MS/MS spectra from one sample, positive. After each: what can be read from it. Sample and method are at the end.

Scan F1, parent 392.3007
- large [above 30% of base peak]: 89.0598 [C4H9O2+], 101.0234 [C4H5O3+], 145.0496 [C6H9O4+], 145.1223 [C8H17O2+]
- medium [5-30%]: 95.0857 [C7H11+], 99.0442 [C5H7O2+], 107.0704 [C4H11O3+], 111.0442 [C6H7O2+], 113.1323 [C8H17+], 117.0548 [C5H9O3+], 129.0912 [C7H13O2+], 139.1116 [C9H15O+], 163.1330 [C8H19O3+], 204.1385 [C13H18NO+ (loss of C7H24O5)], 242.9786, 257.1746, 272.2007, 360.2550
Assignment: Ion formula C20H42NO6+; adduct and structure open. (p = 1.00). Eluted at 10.9 min.

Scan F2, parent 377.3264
- large [above 30% of base peak]: 85.1013 [C6H13+], 89.0598, 133.0860, 195.1228 [C8H19O5+ (loss of C13H26)]
- medium [5-30%]: 95.0856 [C7H11+], 107.0704 [C4H11O3+], 151.0967 [C6H15O4+], 177.1123, 345.2814, 377.3229 [C21H45O5+ precursor]
- small [below 5%]: 81.0701 [C6H9+], 83.0857 [C6H11+], 97.1013, 99.1168, 109.1013, 111.1168, 226.2251
Assignment: Ion formula C21H45O5+; adduct and structure open. Likely class: Organooxygen compounds. (p = 1.00). Eluted at 10.9 min.

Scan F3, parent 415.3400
- large [above 30% of base peak]: 83.0857 [C6H11+], 97.1013 [C7H13+], 101.0599 [C5H9O2+], 111.0442 [C6H7O2+], 125.0962 [C8H13O+], 129.0547 [C6H9O3+], 147.0653 [C6H11O4+], 157.1225 [C9H17O2+]
- medium [5-30%]: 81.0700 [C6H9+], 83.0494 [C5H7O+], 107.0856 [C8H11+], 115.0755 [C6H11O2+], 143.1068 [C8H15O2+], 161.0811 [C7H13O4+]
- small [below 5%]: 95.0855, 143.0706 [C7H11O3+], 221.1539, 267.1960
Assignment: C24H47O5+; most likely C24H46O5 as [M+H]+. No structure assigned. Likely class: Fatty Acyls. (p = 0.96). Eluted at 11.2 min.

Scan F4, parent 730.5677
- large [above 30% of base peak]: 115.1118 [C7H15O+], 117.0911 [C6H13O2+], 173.1538 [C10H21O2+]
- medium [5-30%]: 101.0963 [C6H13O+], 175.1328 [C9H19O3+], 231.1957 [C13H27O3+], 447.3471, 694.3846
- small [below 5%]: 89.0598, 97.1013 [C7H13+], 115.0754 [C6H11O2+], 117.0547 [C5H9O3+], 159.1380, 468.2637
Assignment: C37H80NO12+; most likely C37H76O12 as [M+NH4]+. No structure assigned. Likely class: Organooxygen compounds. (p = 0.91). Eluted at 11.1 min.
Ranked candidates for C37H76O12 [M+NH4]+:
- CCCCOCC(C)OCC(C)OCC(C)OCC(C)OCC(C)OCC(C)OCC(C)OCC(C)OCC(C)OCC(C)OCC(C)O, p=0.38
- CCCCOC(C)COC(C)COC(C)COC(C)COC(C)COC(C)COC(C)COC(C)COC(C)COC(C)COC(C)CO, p=0.13
- CCCCOCCCOCCCOCCCOCCCOCCCOCCCOCCCOCCCOCCCOCCCOCCCO, p=0.03
- other, p=0.46

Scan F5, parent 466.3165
- large [above 30% of base peak]: 277.2159 [C18H29O2+ (loss of C8H15NO4)], 295.2263 [C18H31O3+ (loss of C8H13NO3)], 309.2419 [C19H33O3+ (loss of C7H11NO3)]
- medium [5-30%]: 81.0701 [C6H9+], 85.1012 [C6H13+], 93.0700 [C7H9+], 95.0855 [C7H11+], 99.0805 [C6H11O+], 105.0336 [C7H5O+], 107.0855 [C8H11+], 109.1012 [C8H13+], 113.0961 [C7H13O+], 121.1012 [C9H13+], 139.1118 [C9H15O+], 147.1167 [C11H15+], 149.0963 [C10H13O+], 151.1119 [C10H15O+], 165.1276 [C11H17O+]
Assignment: Ion formula C26H44NO6+; adduct and structure open. (p = 0.95). Eluted at 10.9 min.

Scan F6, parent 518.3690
- large [above 30% of base peak]: 101.0599 [C5H9O2+], 111.0442 [C6H7O2+], 115.0391 [C5H7O3+], 129.0547 [C6H9O3+], 133.0496 [C5H9O4+], 147.0653 [C6H11O4+]
- medium [5-30%]: 83.0491 [C5H7O+], 83.0857 [C6H11+], 95.0856 [C7H11+], 101.0235 [C4H5O3+], 109.1013 [C8H13+], 111.1169 [C8H15+], 115.0754 [C6H11O2+], 143.0703 [C7H11O3+], 161.0812 [C7H13O4+], 189.1122 [C9H17O4+], 239.1635 [C14H23O3+], 447.3465
Assignment: C27H52NO8+; most likely C27H48O8 as [M+NH4]+. No structure assigned. (p = 0.95). Eluted at 11.2 min.

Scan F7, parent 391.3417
- large [above 30% of base peak]: 89.0598, 133.0859
- medium [5-30%]: 85.1012 [C6H13+], 107.0703 [C4H11O3+], 151.0965 [C6H15O4+], 177.1125, 195.1227 [C8H19O5+ (loss of C14H28)]
- small [below 5%]: 391.3415 [C22H47O5+ precursor]
Assignment: Ion formula C22H47O5+; adduct and structure open. Likely class: Organooxygen compounds. (p = 1.00). Eluted at 11.3 min.

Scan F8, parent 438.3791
- large [above 30% of base peak]: 85.1013 [C6H13+], 89.0598, 133.0860, 239.1490 [C10H23O6+ (loss of C13H29N)]
- medium [5-30%]: 151.0967 [C6H15O4+], 177.1124, 421.3526 [C23H49O6+ (loss of NH3)]
- small [below 5%]: 99.1169, 111.1169, 195.1230 [C8H19O5+]
Assignment: C23H52NO6+; most likely C23H48O6 as [M+NH4]+. No structure assigned. Likely class: Organooxygen compounds. (p = 0.99). Eluted at 10.9 min.
Ranked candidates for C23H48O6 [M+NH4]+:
- 2-[2-[2-[2-(2-tridecoxyethoxy)ethoxy]ethoxy]ethoxy]ethanol, CCCCCCCCCCCCCOCCOCCOCCOCCOCCO, p=0.30
- other, p=0.70

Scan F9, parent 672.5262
- large [above 30% of base peak]: 115.1118 [C7H15O+], 117.0910 [C6H13O2+], 173.1538 [C10H21O2+]
- medium [5-30%]: 81.0701 [C6H9+], 89.0598 [C4H9O2+], 93.0699 [C7H9+], 95.0856 [C7H11+], 101.0963 [C6H13O+], 109.1012 [C8H13+], 121.1013 [C9H13+], 133.0861 [C6H13O3+], 133.1011 [C10H13+], 151.1120 [C10H15O+], 175.1332 [C9H19O3+], 231.1956 [C13H27O3+], 277.2162 [C18H29O2+], 309.2427 [C19H33O3+], 447.3457
Assignment: C34H74NO11+; most likely C34H70O11 as [M+NH4]+. No structure assigned. Likely class: Organooxygen compounds. (p = 0.91). Eluted at 10.9 min.
Ranked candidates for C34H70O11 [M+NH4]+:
- CCCCOC(C)COC(C)COC(C)COC(C)COC(C)COC(C)COC(C)COC(C)COC(C)COC(C)CO, p=0.15
- CCCCOCC(C)OCC(C)OCC(C)OCC(C)OCC(C)OCC(C)OCC(C)OCC(C)OCC(C)OCC(C)O (in silico), p=0.12
- other, p=0.73

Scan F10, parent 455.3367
- large [above 30% of base peak]: 81.0701 [C6H9+], 83.0858 [C6H11+], 95.0856 [C7H11+], 97.1013 [C7H13+], 109.1013 [C8H13+], 111.0442 [C6H7O2+], 115.0755 [C6H11O2+], 129.0548 [C6H9O3+], 133.1013 [C10H13+], 143.0705 [C7H11O3+], 161.0811 [C7H13O4+], 245.2266 [C18H29+], 263.2372 [C18H31O+ (loss of C8H16O5)]
- medium [5-30%]: 83.0493 [C5H7O+], 97.0649 [C6H9O+], 121.1013 [C9H13+], 161.1327 [C12H17+], 455.3421 [C26H47O6+ precursor]
Assignment: Ion formula C26H47O6+; adduct and structure open. Likely class: Fatty Acyls. (p = 0.98). Eluted at 11.0 min.

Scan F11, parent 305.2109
- large [above 30% of base peak]: 137.0599 [C8H9O2+ (loss of C11H20O)], 305.2119 [C19H29O3+ precursor]
- medium [5-30%]: 81.0702 [C6H9+], 95.0856 [C7H11+], 107.0856 [C8H11+ (loss of C11H18O3)], 109.0649 [C7H9O+ (loss of C12H20O2)], 109.1012 [C8H13+ (loss of C11H16O3)], 111.0441 [C6H7O2+ (loss of C13H22O)], 121.1015 [C9H13+ (loss of C10H16O3)], 123.1171 [C9H15+ (loss of C10H14O3)], 135.1170 [C10H15+ (loss of C9H14O3)], 149.0961 [C10H13O+ (loss of C9H16O2)], 149.1324 [C11H17+ (loss of C8H12O3)], 175.1118 [C12H15O+ (loss of C7H14O2)], 175.1485 [C13H19+ (loss of C6H10O3)], 177.1275 [C12H17O+ (loss of C7H12O2)], 245.2264, 259.2066 [C18H27O+ (loss of CH2O2)]
Assignment: Ion formula C19H29O3+; adduct and structure open. (p = 0.98). Eluted at 11.0 min.

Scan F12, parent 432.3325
- large [above 30% of base peak]: 97.1012 [C7H13+], 101.0597 [C5H9O2+], 111.0441 [C6H7O2+], 125.0961 [C8H13O+], 129.0546 [C6H9O3+], 147.0652 [C6H11O4+], 157.1224 [C9H17O2+]
- medium [5-30%]: 83.0493 [C5H7O+], 83.0857 [C6H11+], 143.1067 [C8H15O2+], 161.0809 [C7H13O4+], 175.1330 [C9H19O3+], 303.1798 [C15H27O6+ (loss of C8H19N)]
- small [below 5%]: 107.0856 [C8H11+], 143.0703
Assignment: C23H46NO6+; most likely C23H42O6 as [M+NH4]+. No structure assigned. Likely class: Fatty Acyls. (p = 0.97). Eluted at 11.2 min.

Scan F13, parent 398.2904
- large [above 30% of base peak]: 117.0547 [C5H9O3+], 255.1229 [C13H19O5+ (loss of C9H21N)]
- medium [5-30%]: 85.1014 [C6H13+], 121.0650 [C8H9O+], 133.0650 [C9H9O+], 149.0964 [C10H13O+], 177.0912 [C11H13O2+]
- small [below 5%]: 135.0805, 165.0915 [C10H13O2+]
Assignment: Ion formula C22H40NO5+; adduct and structure open. Likely class: Phenol ethers. (p = 1.00). Eluted at 11.0 min.

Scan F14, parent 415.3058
- large [above 30% of base peak]: 83.0857 [C6H11+], 97.1013 [C7H13+], 101.0598 [C5H9O2+], 111.0441 [C6H7O2+], 125.0962 [C8H13O+], 129.0547 [C6H9O3+], 147.0653 [C6H11O4+], 157.1225 [C9H17O2+]
- medium [5-30%]: 81.0701 [C6H9+], 83.0493 [C5H7O+], 107.0857 [C8H11+], 143.1069 [C8H15O2+]
- small [below 5%]: 143.0704, 161.0809 [C7H13O4+], 175.1331
Assignment: Ion formula C23H43O6+; adduct and structure open. Another ion of the same compound would help confirm this. (p = 0.95). Eluted at 11.2 min.

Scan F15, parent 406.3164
- large [above 30% of base peak]: 101.0597 [C5H9O2+], 111.0441 [C6H7O2+], 129.0546 [C6H9O3+], 131.1066 [C7H15O2+], 147.0652 [C6H11O4+], 299.2213
- medium [5-30%]: 83.0492 [C5H7O+], 169.0860 [C9H13O3+], 187.0965 [C9H15O4+]
Assignment: C21H44NO6+; most likely C21H40O6 as [M+NH4]+. No structure assigned. Likely class: Fatty Acyls. (p = 0.98). Eluted at 11.0 min.

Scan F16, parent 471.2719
- large [above 30% of base peak]: 89.0597, 471.2723 [C26H40NaO6+ precursor]
- medium [5-30%]: 81.0700 [C6H9+], 90.0631, 93.0698 [C7H9+], 95.0857 [C7H11+], 107.0854 [C8H11+], 109.1013 [C8H13+], 111.1165 [C8H15+], 119.0855 [C9H11+], 121.1012 [C9H13+], 123.0805 [C8H11O+], 133.0859, 133.1012 [C10H13+], 349.2336, 358.3194, 447.3481, 454.3712
Assignment: C26H40NaO6+; most likely C26H40O6 as [M+Na]+. No structure assigned. (p = 0.95). Eluted at 10.9 min.

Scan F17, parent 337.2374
- large [above 30% of base peak]: 137.0599 [C8H9O2+], 305.2109 [C19H29O3+ (loss of CH4O)]
- medium [5-30%]: 81.0701 [C6H9+], 95.0856 [C7H11+], 107.0856 [C8H11+], 109.1013 [C8H13+], 111.0441 [C6H7O2+], 121.1013 [C9H13+], 147.1170 [C11H15+ (loss of C9H18O4)], 149.1328 [C11H17+ (loss of C9H16O4)], 161.0963 [C11H13O+ (loss of C9H20O3)], 161.1327 [C12H17+ (loss of C8H16O4)], 175.1120 [C12H15O+ (loss of C8H18O3)], 231.2108 [C17H27+ (loss of C3H6O4)], 241.1952 [C18H25+ (loss of C2H8O4)], 259.2056 [C18H27O+ (loss of C2H6O3)], 277.2162 [C18H29O2+ (loss of C2H4O2)], 323.2219 [C19H31O4+ (loss of CH2)]
Assignment: Ion formula C20H33O4+; adduct and structure open. (p = 1.00). Eluted at 11.0 min.

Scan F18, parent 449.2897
- large [above 30% of base peak]: 277.2162 [C18H29O2+ (loss of C8H12O4)], 449.2907 [C26H41O6+ precursor]
- medium [5-30%]: 79.0544 [C6H7+], 81.0701 [C6H9+], 85.1014 [C6H13+], 93.0699 [C7H9+], 95.0856 [C7H11+], 105.0336 [C7H5O+], 107.0857 [C8H11+], 113.0962 [C7H13O+], 121.1013 [C9H13+], 133.1011 [C10H13+], 139.1120 [C9H15O+], 147.1172 [C11H15+], 149.0960 [C10H13O+], 165.1275 [C11H17O+], 295.2263 [C18H31O3+ (loss of C8H10O3)], 309.2423 [C19H33O3+ (loss of C7H8O3)]
Assignment: Ion formula C26H41O6+; adduct and structure open. (p = 0.91). Eluted at 10.9 min.

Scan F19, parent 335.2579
- large [above 30% of base peak]: 303.2317 [C20H31O2+ (loss of CH4O)]
- medium [5-30%]: 135.1186, 191.1431, 275.2368 [C19H31O+ (loss of C2H4O2)]
- small [below 5%]: 95.0872, 107.0873, 109.1030, 121.1030, 133.1013 [C10H13+], 147.1170 [C11H15+ (loss of C10H20O3)], 163.1118, 175.1481 [C13H19+ (loss of C8H16O3)], 285.2212 [C20H29O+ (loss of CH6O2)]
Assignment: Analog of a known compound (C=C1CCC2C(C)(C)CCCC2(C)C1CCC(=CC(=O)OC)COC(C)=O); mass difference -42.0106, -C2H2O. (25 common, 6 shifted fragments) Formula C21H34O3, [M+H]+. The scaffold is a hypothesis. Eluted at 11.0 min.

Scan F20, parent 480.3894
- large [above 30% of base peak]: 117.0547 [C5H9O3+], 480.3893 [C25H54NO7+ precursor]
- medium [5-30%]: 85.1014 [C6H13+], 87.0442 [C4H7O2+], 89.0599, 115.0393 [C5H7O3+], 133.0860, 161.0809 [C7H13O4+], 171.1383 [C10H19O2+], 267.1441 [C11H23O7+]
- small [below 5%]: 103.0754 [C5H11O2+], 177.1121, 187.0971 [C9H15O4+], 271.2642
Assignment: C25H54NO7+; most likely C25H50O7 as [M+NH4]+. No structure assigned. Likely class: Carboxylic acids and derivatives. (p = 0.97). Eluted at 11.3 min.
Ranked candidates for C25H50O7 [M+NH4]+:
- CCCCCCCCCCCCCCOCCOCCOCCOCCOCC(=O)OC (in silico), p=0.22
- other, p=0.78

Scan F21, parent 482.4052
- large [above 30% of base peak]: 85.1013 [C6H13+], 89.0597, 133.0859, 283.1748 [C12H27O7+ (loss of C13H29N)]
- medium [5-30%]: 177.1122, 465.3786 [C25H53O7+ (loss of NH3)]
- small [below 5%]: 97.1012, 99.1168, 111.1169, 195.1227 [C8H19O5+], 239.1486 [C10H23O6+], 447.3476
Assignment: C25H56NO7+; most likely C25H52O7 as [M+NH4]+. No structure assigned. Likely class: Organooxygen compounds. (p = 0.99). Eluted at 10.9 min.
Ranked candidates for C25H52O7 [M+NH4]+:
- CCCCCCCCCCCCCOCCOCCOCCOCCOCCOCCO, p=0.30
- CC(C)CCCCCCCCCCOCCOCCOCCOCCOCCOCCO, p=0.09
- other, p=0.61

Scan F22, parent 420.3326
- large [above 30% of base peak]: 89.0596, 101.0596 [C5H9O2+], 111.0439 [C6H7O2+], 129.0544 [C6H9O3+], 147.0650 [C6H11O4+], 163.1327 [C8H19O3+], 173.0807 [C8H13O4+], 285.2055
- medium [5-30%]: 83.0492 [C5H7O+], 107.0701 [C4H11O3+], 145.1222 [C8H17O2+], 155.0701 [C8H11O3+], 217.1069 [C10H17O5+], 255.1587
- small [below 5%]: 101.0959, 157.0858 [C8H13O3+], 273.1692
Assignment: C22H46NO6+; most likely C22H42O6 as [M+NH4]+. No structure assigned. (p = 1.00). Eluted at 11.1 min.
Ranked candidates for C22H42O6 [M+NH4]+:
- CCCCCCCCOC(=O)CCCCC(=O)OCCOCCOCCCC (in silico), p=0.13
- CCCCOCCOCCOC(=O)CCCCC(=O)OCC(CC)CCCC, p=0.04
- other, p=0.83

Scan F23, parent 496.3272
- large [above 30% of base peak]: 105.0336 [C7H5O+], 163.0756 [C10H11O2+], 299.2216 [C17H31O4+ (loss of C10H15NO3)]
- medium [5-30%]: 101.0598 [C5H9O2+], 111.0442 [C6H7O2+], 129.0547 [C6H9O3+], 147.0653 [C6H11O4+], 187.0967 [C9H15O4+]
- small [below 5%]: 169.0862 [C9H13O3+]
Assignment: C27H46NO7+; most likely C27H42O7 as [M+NH4]+. No structure assigned. (p = 0.98). Eluted at 11.2 min.

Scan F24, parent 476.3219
- large [above 30% of base peak]: 111.0440 [C6H7O2+], 201.1120 [C10H17O4+], 299.2212 [C17H31O4+ (loss of C7H15NO4)]
- medium [5-30%]: 101.0597 [C5H9O2+], 115.0753 [C6H11O2+], 129.0546 [C6H9O3+], 143.0703 [C7H11O3+], 147.0651 [C6H11O4+], 169.0859 [C9H13O3+], 187.0965 [C9H15O4+]
- small [below 5%]: 83.0492 [C5H7O+], 161.0809 [C7H13O4+]
Assignment: C24H46NO8+; most likely C24H42O8 as [M+NH4]+. No structure assigned. (p = 0.99). Eluted at 10.9 min.

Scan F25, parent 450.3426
- large [above 30% of base peak]: 87.0442 [C4H7O2+], 115.0390 [C5H7O3+], 117.0547 [C5H9O3+], 145.0496 [C6H9O4+], 159.0653 [C7H11O4+], 267.2318, 271.1903
- medium [5-30%]: 85.1013 [C6H13+], 89.0598 [C4H9O2+], 95.0855 [C7H11+], 99.0441 [C5H7O2+], 101.0963 [C6H13O+], 133.0497 [C5H9O4+], 133.0857 [C6H13O3+], 151.0970 [C6H15O4+], 187.0966 [C9H15O4+], 189.1487 [C10H21O3+], 233.1017 [C10H17O6+]
Assignment: C23H48NO7+; most likely C23H44O7 as [M+NH4]+. No structure assigned. (p = 0.96). Eluted at 11.0 min.

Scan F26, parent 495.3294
- large [above 30% of base peak]: 495.3300 [C26H48NaO7+ precursor]
- medium [5-30%]: 183.0630 [C7H12NaO4+], 335.2557 [C19H36NaO3+ (loss of C7H12O4)]
- small [below 5%]: 89.0599, 145.0497 [C6H9O4+], 146.0531, 277.1285, 278.1317
Assignment: C26H48NaO7+; most likely C26H48O7 as [M+Na]+. No structure assigned. (p = 0.93). Eluted at 11.0 min.

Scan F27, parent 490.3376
- large [above 30% of base peak]: 101.0597 [C5H9O2+], 111.0440 [C6H7O2+], 129.0546 [C6H9O3+], 143.0703 [C7H11O3+], 147.0651 [C6H11O4+], 161.0809 [C7H13O4+], 201.1120 [C10H17O4+], 215.1279 [C11H19O4+]
- medium [5-30%]: 83.0492 [C5H7O+], 115.0753 [C6H11O2+], 183.1015 [C10H15O3+], 313.2367 [C18H33O4+ (loss of C7H15NO4)], 361.1859 [C17H29O8+ (loss of C8H19N)]
- small [below 5%]: 97.0648, 233.1382, 329.1590, 447.3469
Assignment: C25H48NO8+; most likely C25H44O8 as [M+NH4]+. No structure assigned. (p = 0.98). Eluted at 10.9 min.

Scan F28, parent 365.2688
- large [above 30% of base peak]: 333.2426 [C21H33O3+ (loss of CH4O)]
- medium [5-30%]: 93.0700 [C7H9+], 95.0857 [C7H11+], 107.0857 [C8H11+], 109.0650 [C7H9O+], 135.0805 [C9H11O+], 137.0962 [C9H13O+], 149.0962 [C10H13O+], 177.1276 [C12H17O+ (loss of C10H20O3)]
- small [below 5%]: 81.0702, 109.1014 [C8H13+], 119.0857 [C9H11+], 121.1012 [C9H13+], 123.0806, 163.1118, 179.1433, 191.1431, 301.2161 [C20H29O2+ (loss of C2H8O2)]
Assignment: Ion formula C22H37O4+; adduct and structure open. (p = 1.00). Eluted at 11.1 min.

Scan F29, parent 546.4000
- large [above 30% of base peak]: 277.2160 [C18H29O2+], 295.2264 [C18H31O3+], 309.2420 [C19H33O3+]
- medium [5-30%]: 81.0700 [C6H9+], 93.0699 [C7H9+], 95.0855 [C7H11+], 97.1011 [C7H13+], 99.0804 [C6H11O+], 107.0855 [C8H11+], 113.0961 [C7H13O+], 121.1011 [C9H13+], 125.0962 [C8H13O+], 139.1118 [C9H15O+], 147.1169 [C11H15+], 165.1274 [C11H17O+], 203.1274 [C10H19O4+], 217.1432 [C11H21O4+], 259.2056 [C18H27O+]
Assignment: C29H56NO8+; most likely C29H52O8 as [M+NH4]+. No structure assigned. (p = 0.98). Eluted at 10.9 min.

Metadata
Source given for the study: environmental samples
MS platform: Q Exactive
Preparation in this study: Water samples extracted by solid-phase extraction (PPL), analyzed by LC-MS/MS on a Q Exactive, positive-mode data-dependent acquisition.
Setting: coral reef, Moorea
Material: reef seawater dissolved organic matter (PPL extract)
Extract: solid-phase extraction (PPL)
Title: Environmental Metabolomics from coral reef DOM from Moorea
